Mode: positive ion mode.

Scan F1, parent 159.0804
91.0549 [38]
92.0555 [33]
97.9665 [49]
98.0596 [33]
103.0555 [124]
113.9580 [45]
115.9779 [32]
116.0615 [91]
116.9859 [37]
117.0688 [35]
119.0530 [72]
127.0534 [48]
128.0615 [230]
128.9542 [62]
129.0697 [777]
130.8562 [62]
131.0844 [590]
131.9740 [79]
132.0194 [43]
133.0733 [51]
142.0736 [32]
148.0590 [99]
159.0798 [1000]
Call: Ion formula C11H11O+; adduct and structure open. Retention 132 s.
Annotated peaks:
91.0549 C7H7+
116.0615 C9H8+•
117.0688 C9H9+
127.0534 C10H7+
128.0615 C10H8+•
129.0697 C10H9+
131.0844 C10H11+
159.0798 precursor

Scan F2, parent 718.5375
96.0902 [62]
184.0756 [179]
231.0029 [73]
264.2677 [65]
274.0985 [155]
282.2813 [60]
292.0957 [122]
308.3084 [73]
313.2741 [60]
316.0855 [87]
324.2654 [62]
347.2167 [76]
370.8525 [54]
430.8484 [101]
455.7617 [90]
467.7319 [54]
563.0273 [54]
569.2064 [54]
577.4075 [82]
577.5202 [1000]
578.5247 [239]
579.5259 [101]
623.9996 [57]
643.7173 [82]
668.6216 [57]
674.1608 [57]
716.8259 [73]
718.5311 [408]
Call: Ion formula C39H77NO8P+; adduct and structure open. Likely class: Glycerophospholipids. Retention 474 s.
Annotated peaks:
184.0756 C12H10NO+
231.0029 C8H8O6P+
264.2677 C18H34N+
313.2741 C19H37O3+
577.5202 C37H69O4+
718.5311 precursor

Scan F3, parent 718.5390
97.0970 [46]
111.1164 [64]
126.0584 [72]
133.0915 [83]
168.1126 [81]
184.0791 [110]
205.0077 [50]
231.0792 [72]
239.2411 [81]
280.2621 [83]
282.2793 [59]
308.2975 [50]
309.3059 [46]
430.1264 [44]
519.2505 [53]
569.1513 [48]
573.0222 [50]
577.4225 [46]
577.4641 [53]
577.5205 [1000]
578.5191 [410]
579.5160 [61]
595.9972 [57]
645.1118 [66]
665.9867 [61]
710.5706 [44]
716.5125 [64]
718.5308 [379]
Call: Ion formula C39H77NO8P+; adduct and structure open. Retention 479 s.
Annotated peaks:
111.1164 C8H15+
231.0792 C17H11O+
280.2621 C18H34NO+
282.2793 C18H36NO+
577.4225 C31H62O7P+
577.5205 C37H69O4+
718.5308 precursor

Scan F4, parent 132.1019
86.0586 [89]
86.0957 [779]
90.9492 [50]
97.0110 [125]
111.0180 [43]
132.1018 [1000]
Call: Likely formula C6H13NO2 ([M+H]+, ion C6H14NO2+). Retention 461 s.
Candidates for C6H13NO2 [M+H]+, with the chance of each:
Leucine, CC(C)CC(N)C(=O)O: 9%
Isoleucine, CCC(C)C(N)C(=O)O: 3%
other: 88%
Annotated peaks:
86.0586 C4H8NO+
86.0957 C5H12N+
132.1018 precursor

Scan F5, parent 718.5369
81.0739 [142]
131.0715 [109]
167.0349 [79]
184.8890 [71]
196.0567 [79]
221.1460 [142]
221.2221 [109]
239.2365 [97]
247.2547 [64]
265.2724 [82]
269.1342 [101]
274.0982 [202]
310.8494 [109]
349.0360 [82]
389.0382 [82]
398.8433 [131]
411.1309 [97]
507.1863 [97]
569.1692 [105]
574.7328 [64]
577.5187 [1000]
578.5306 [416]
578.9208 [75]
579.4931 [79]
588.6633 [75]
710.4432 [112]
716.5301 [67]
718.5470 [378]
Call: Level 3: PE 34:1 | C39H76NO8P | [M+H]+. Retention 456 s.
Annotated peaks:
131.0715 C9H9N+•
239.2365 C16H31O+
577.5187 C37H69O4+
579.4931 C36H67O5+

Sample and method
Instrument: maXis
Run details: run type: blank
Title: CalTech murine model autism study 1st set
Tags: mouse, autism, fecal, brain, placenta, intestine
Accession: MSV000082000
